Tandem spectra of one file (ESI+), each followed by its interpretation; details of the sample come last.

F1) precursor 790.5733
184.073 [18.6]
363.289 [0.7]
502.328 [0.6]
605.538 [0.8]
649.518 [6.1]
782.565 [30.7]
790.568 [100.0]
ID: Lipid: PC O-38:7 (C46H80NO7P, [M+H]+). Only the total of carbons and double bonds is known. Elutes at 369 s.
Peaks: 184.073 = C5H15NO4P+; 790.568 = C46H81NO7P+ precursor

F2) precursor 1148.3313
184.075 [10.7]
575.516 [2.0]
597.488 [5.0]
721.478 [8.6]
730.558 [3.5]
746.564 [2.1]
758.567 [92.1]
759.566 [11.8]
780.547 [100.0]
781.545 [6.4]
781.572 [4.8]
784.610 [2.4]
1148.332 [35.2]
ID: Not annotated. Elutes at 373 s.

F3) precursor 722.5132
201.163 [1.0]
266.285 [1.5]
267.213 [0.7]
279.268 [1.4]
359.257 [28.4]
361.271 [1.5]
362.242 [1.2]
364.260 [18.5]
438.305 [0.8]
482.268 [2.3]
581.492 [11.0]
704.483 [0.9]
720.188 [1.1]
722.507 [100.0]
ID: Ion C41H73NO7P+, likely [M+H]+ of C41H72NO7P; structure open. Likely class: Glycerophospholipids. Confidence 0.99. Elutes at 377 s.
Peaks: 266.285 = C18H36N+; 279.268 = C19H35O+; 359.257 = C23H35O3+; 361.271 = C23H37O3+; 364.260 = C18H39NO4P+; 482.268 = C25H41NO6P+; 581.492 = C39H65O3+; 722.507 = C41H73NO7P+ precursor

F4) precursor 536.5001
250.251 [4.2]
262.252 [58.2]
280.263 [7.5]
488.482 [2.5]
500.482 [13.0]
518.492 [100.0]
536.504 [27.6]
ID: Ion C34H66NO3+, likely [M+H]+ of C34H65NO3; structure open. Likely class: Sphingolipids. Confidence 1.00. Elutes at 380 s.
Peaks: 262.252 = C18H32N+; 280.263 = C18H34NO+; 500.482 = C34H62NO+; 518.492 = C34H64NO2+; 536.504 = C34H66NO3+ precursor

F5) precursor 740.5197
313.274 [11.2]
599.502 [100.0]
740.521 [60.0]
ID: Composition C41H75NO8P+; not identified further. Likely class: Glycerophospholipids. Confidence 1.00. Elutes at 380 s.
Peaks: 313.274 = C19H37O3+; 599.502 = C39H67O4+; 740.521 = C41H75NO8P+ precursor

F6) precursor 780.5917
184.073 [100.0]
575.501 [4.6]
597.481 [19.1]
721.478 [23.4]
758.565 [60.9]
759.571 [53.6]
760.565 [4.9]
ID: Precursor ion composition C45H83NO7P+; no structure assigned. Elutes at 380 s.
Peaks: 184.073 = C5H15NO4P+; 575.501 = C37H67O4+; 597.481 = C32H70O7P+

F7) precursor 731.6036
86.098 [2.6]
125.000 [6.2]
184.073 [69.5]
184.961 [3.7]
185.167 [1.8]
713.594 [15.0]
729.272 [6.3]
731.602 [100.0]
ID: Lipid: SM 36:1;O2 (C41H83N2O6P, [M+H]+). Elutes at 385 s.
Peaks: 125.000 = C2H6O4P+; 184.073 = C5H15NO4P+; 713.594 = C41H82N2O5P+; 731.602 = C41H84N2O6P+ precursor

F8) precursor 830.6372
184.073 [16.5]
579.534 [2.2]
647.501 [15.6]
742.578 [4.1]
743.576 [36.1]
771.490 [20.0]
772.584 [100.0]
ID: No confident match or formula. Elutes at 387 s.

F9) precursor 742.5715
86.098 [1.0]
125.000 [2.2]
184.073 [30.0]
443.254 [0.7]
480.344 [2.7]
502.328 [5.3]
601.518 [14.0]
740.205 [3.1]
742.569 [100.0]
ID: ether phosphatidylcholine; PC O-34:3; C42H80NO7P; [M+H]+. Only the total of carbons and double bonds is known. Elutes at 388 s.
Peaks: 125.000 = C2H6O4P+; 184.073 = C5H15NO4P+; 480.344 = C24H51NO6P+; 502.328 = C26H49NO6P+; 601.518 = C39H69O4+; 742.569 = C42H81NO7P+ precursor

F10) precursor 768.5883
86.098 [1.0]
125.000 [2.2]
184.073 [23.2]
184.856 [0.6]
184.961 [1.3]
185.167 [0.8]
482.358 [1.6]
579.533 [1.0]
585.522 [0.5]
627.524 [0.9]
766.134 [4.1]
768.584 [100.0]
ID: Level 3: PC O-36:4 | C44H82NO7P | [M+H]+. Elutes at 392 s.
Peaks: 125.000 = C2H6O4P+; 184.073 = C5H15NO4P+; 482.358 = C24H53NO6P+; 579.533 = C37H71O4+; 768.584 = C44H83NO7P+ precursor

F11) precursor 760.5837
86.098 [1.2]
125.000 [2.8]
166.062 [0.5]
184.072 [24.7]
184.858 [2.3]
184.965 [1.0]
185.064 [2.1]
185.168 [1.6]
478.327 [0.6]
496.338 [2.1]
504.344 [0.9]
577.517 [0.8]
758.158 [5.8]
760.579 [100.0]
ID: Fragments are those of a phosphatidylcholine. Mass fits PC 34:1, C42H82NO8P, as [M+H]+. Elutes at 393 s.
Peaks: 125.000 = C2H6O4P+; 184.072 = C5H15NO4P+; 496.338 = C24H51NO7P+; 760.579 = C42H83NO8P+ precursor

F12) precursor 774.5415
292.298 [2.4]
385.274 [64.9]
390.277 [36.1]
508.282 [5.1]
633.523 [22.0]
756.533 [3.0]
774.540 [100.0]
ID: Ion C45H77NO7P+, likely [M+H]+ of C45H76NO7P; structure open. Likely class: Glycerophospholipids. Confidence 1.00. Elutes at 396 s.
Peaks: 508.282 = C27H43NO6P+; 756.533 = C45H75NO6P+; 774.540 = C45H77NO7P+ precursor

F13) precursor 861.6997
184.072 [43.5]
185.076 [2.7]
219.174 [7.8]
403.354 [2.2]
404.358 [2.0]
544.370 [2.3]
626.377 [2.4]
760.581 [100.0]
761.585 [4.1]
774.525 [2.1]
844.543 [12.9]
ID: Not annotated. Elutes at 399 s.

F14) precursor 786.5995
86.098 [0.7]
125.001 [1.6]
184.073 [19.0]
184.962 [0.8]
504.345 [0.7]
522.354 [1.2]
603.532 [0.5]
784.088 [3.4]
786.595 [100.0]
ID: [M+H]+ of PC 36:2, C44H84NO8P (rule-based lipid annotation). Elutes at 401 s.
Peaks: 125.001 = C2H6O4P+; 184.073 = C5H15NO4P+; 522.354 = C26H53NO7P+; 786.595 = C44H85NO8P+ precursor

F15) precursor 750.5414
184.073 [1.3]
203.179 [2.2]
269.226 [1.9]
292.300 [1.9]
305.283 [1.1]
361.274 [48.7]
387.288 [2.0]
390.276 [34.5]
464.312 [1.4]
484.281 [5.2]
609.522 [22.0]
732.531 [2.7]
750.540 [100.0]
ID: Ion C43H77NO7P+, likely [M+H]+ of C43H76NO7P; structure open. Likely class: Glycerophospholipids. Confidence 0.99. Elutes at 405 s.
Peaks: 203.179 = C15H23+; 361.274 = C23H37O3+; 387.288 = C25H39O3+; 390.276 = C20H41NO4P+; 484.281 = C25H43NO6P+; 732.531 = C43H75NO6P+; 750.540 = C43H77NO7P+ precursor

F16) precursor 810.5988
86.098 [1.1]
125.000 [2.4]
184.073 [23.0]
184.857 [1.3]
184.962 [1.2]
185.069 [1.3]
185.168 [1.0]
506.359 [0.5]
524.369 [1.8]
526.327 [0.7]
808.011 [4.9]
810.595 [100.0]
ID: Lipid: PC 38:4 (C46H84NO8P, [M+H]+). Elutes at 406 s.
Peaks: 125.000 = C2H6O4P+; 184.073 = C5H15NO4P+; 524.369 = C26H55NO7P+; 810.595 = C46H85NO8P+ precursor

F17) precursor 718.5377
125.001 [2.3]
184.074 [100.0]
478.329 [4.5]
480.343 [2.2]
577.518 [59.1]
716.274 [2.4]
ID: Composition C39H77NO8P+; not identified further. Likely class: Glycerophospholipids. Confidence 0.99. Elutes at 408 s.
Peaks: 184.074 = C5H15NO4P+; 478.329 = C24H49NO6P+; 577.518 = C37H69O4+

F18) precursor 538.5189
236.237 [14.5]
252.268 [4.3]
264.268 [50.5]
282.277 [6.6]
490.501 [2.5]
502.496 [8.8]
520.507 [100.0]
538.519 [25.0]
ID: Level 3: Cer 18:1;O2/16:0 | C34H67NO3 | [M+H]+. Elutes at 410 s.
Peaks: 236.237 = C16H30N+; 252.268 = C17H34N+; 264.268 = C18H34N+; 282.277 = C18H36NO+; 502.496 = C34H64NO+; 520.507 = C34H66NO2+; 538.519 = C34H68NO3+ precursor

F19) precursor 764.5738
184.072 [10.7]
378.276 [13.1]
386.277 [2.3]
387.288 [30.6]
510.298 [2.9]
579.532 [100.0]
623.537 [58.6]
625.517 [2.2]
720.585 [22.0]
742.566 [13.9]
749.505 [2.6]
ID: No annotation. Elutes at 411 s.

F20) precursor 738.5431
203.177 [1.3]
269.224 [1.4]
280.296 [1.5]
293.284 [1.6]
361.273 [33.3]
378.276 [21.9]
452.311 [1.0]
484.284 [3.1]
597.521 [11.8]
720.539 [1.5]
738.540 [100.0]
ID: Ion C42H77NO7P+, likely [M+H]+ of C42H76NO7P; structure open. Confidence 0.99. Elutes at 413 s.
Peaks: 293.284 = C20H37O+; 361.273 = C23H37O3+; 484.284 = C25H43NO6P+; 597.521 = C40H69O3+; 738.540 = C42H77NO7P+ precursor

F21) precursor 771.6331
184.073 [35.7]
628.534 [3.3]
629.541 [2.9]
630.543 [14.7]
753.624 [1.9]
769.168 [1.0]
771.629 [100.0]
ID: Fragments are those of a sphingomyelin. Mass fits SM 39:2;O2, C44H87N2O6P, as [M+H]+. Elutes at 413 s.
Peaks: 184.073 = C5H15NO4P+; 753.624 = C44H86N2O5P+; 771.629 = C44H88N2O6P+ precursor

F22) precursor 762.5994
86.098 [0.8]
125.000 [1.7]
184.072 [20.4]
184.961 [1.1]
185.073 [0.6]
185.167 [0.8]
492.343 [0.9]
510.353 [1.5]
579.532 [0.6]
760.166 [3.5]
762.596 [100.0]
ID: phosphatidylcholine; PC 34:0; C42H84NO8P; [M+H]+. Elutes at 423 s.
Peaks: 86.098 = C5H12N+; 125.000 = C2H6O4P+; 184.072 = C5H15NO4P+; 492.343 = C25H51NO6P+; 510.353 = C25H53NO7P+; 762.596 = C42H85NO8P+ precursor

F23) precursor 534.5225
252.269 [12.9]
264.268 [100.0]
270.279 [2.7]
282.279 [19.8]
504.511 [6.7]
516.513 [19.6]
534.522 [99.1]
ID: Composition C35H68NO2+; not identified further. Likely class: Sphingolipids. Confidence 1.00. Elutes at 425 s.
Peaks: 252.269 = C17H34N+; 264.268 = C18H34N+; 282.279 = C18H36NO+; 504.511 = C34H66NO+; 516.513 = C35H66NO+; 534.522 = C35H68NO2+ precursor

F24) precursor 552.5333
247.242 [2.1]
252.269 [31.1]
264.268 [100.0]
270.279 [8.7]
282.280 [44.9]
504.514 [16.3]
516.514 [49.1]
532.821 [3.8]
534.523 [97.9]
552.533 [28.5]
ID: [M+H]+ of Cer 18:1;O2/17:0, C35H69NO3 (rule-based lipid annotation). Elutes at 426 s.
Peaks: 252.269 = C17H34N+; 264.268 = C18H34N+; 270.279 = C17H36NO+; 282.280 = C18H36NO+; 504.514 = C34H66NO+; 516.514 = C35H66NO+; 534.523 = C35H68NO2+; 552.533 = C35H70NO3+ precursor

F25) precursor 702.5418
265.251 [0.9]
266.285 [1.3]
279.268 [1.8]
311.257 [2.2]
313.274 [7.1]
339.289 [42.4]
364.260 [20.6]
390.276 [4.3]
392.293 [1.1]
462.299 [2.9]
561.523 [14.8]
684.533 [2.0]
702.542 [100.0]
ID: Ion C39H77NO7P+, likely [M+H]+ of C39H76NO7P; structure open. Likely class: Glycerophospholipids. Confidence 1.00. Elutes at 426 s.
Peaks: 279.268 = C19H35O+; 311.257 = C19H35O3+; 313.274 = C19H37O3+; 339.289 = C21H39O3+; 364.260 = C18H39NO4P+; 390.276 = C20H41NO4P+; 462.299 = C23H45NO6P+; 561.523 = C37H69O3+; 684.533 = C39H75NO6P+; 702.542 = C39H77NO7P+ precursor

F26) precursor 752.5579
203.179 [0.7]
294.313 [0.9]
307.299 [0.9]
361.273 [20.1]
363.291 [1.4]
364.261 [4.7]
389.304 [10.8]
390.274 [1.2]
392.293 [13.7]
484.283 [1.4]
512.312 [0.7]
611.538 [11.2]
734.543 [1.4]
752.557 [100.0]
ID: Lipid PE O-38:5 (C43H78NO7P, [M+H]+); chains and positions are not fixed. Confidence 0.96. Elutes at 426 s.
Peaks: 307.299 = C21H39O+; 361.273 = C23H37O3+; 363.291 = C23H39O3+; 364.261 = C18H39NO4P+; 389.304 = C25H41O3+; 390.274 = C20H41NO4P+; 484.283 = C25H43NO6P+; 611.538 = C41H71O3+; 752.557 = C43H79NO7P+ precursor

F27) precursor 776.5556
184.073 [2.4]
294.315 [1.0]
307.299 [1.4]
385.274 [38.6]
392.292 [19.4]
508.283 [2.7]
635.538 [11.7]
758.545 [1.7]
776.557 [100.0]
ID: Composition C45H79NO7P+; not identified further. Likely class: Glycerophospholipids. Confidence 1.00. Elutes at 429 s.
Peaks: 184.073 = C5H15NO4P+; 508.283 = C27H43NO6P+; 758.545 = C45H77NO6P+; 776.557 = C45H79NO7P+ precursor

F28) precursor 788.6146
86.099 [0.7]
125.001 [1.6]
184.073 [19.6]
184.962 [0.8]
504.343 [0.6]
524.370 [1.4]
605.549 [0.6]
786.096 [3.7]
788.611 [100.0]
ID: PC 36:1, C44H86NO8P, [M+H]+; phosphatidylcholine by its class-specific fragments. Elutes at 429 s.
Peaks: 125.001 = C2H6O4P+; 184.073 = C5H15NO4P+; 524.370 = C26H55NO7P+; 788.611 = C44H87NO8P+ precursor

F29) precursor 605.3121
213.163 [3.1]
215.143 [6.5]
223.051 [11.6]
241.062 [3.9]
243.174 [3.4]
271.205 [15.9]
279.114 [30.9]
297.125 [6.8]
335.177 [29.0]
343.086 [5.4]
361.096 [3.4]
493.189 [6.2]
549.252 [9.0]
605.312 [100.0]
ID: Formula C33H50O6P2, ion [M+H]+. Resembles Bis (2,4-di-tert-butylphenyl) pentaerythritol diphosphite (CC(C)(C)c1ccc(OP2OCC3(CO2)COP(Oc2ccc(C(C)(C)C)cc2C(C)(C)C)OC3)c(C(C)(C)C)c1) but not peak for peak; possibly an isomer. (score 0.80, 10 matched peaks). Elutes at 433 s.
Peaks: 213.163 = C16H21+; 215.143 = C15H19O+; 223.051 = C11H12O3P+; 243.174 = C17H23O+; 271.205 = C19H27O+; 605.312 = C33H51O6P2+ precursor

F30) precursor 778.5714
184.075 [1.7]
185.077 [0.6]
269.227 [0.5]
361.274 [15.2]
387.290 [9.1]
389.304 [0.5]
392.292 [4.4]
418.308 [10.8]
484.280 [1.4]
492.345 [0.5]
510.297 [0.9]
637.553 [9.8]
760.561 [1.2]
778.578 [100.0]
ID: Composition C45H81NO7P+; not identified further. Likely class: Glycerophospholipids. Confidence 1.00. Elutes at 439 s.
Peaks: 361.274 = C23H37O3+; 387.290 = C25H39O3+; 484.280 = C25H43NO6P+; 510.297 = C27H45NO6P+; 760.561 = C45H79NO6P+; 778.578 = C45H81NO7P+ precursor

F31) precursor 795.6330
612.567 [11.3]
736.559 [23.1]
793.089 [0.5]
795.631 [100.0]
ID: Ion C44H89N2NaO6P+, likely [M+Na]+ of C44H89N2O6P; structure open. Confidence 0.97. Elutes at 444 s.
Peaks: 736.559 = C41H80NNaO6P+; 795.631 = C44H89N2NaO6P+ precursor

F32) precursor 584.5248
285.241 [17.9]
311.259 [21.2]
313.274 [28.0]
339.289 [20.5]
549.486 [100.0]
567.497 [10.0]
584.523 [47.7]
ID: Level 3: DG 32:1 | C35H66O5 | [M+NH4]+. Elutes at 446 s.
Peaks: 285.241 = C17H33O3+; 311.259 = C19H35O3+; 313.274 = C19H37O3+; 339.289 = C21H39O3+; 549.486 = C35H65O4+; 567.497 = C35H67O5+; 584.523 = C35H70NO5+ precursor

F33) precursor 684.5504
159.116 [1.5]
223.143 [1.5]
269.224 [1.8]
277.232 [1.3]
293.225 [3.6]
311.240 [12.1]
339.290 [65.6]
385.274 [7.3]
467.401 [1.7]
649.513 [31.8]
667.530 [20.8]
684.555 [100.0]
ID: Ion C43H74NO5+, likely [M+NH4]+ of C43H70O5; structure open. Likely class: Glycerolipids. Confidence 0.98. Elutes at 451 s.
Peaks: 293.225 = C22H29+; 339.290 = C21H39O3+; 385.274 = C25H37O3+; 667.530 = C43H71O5+; 684.555 = C43H74NO5+ precursor

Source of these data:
Organism: Homo sapiens
Treatment: peak exercise
Clinical group: scleroderma with PAH
Material: plasma
Method: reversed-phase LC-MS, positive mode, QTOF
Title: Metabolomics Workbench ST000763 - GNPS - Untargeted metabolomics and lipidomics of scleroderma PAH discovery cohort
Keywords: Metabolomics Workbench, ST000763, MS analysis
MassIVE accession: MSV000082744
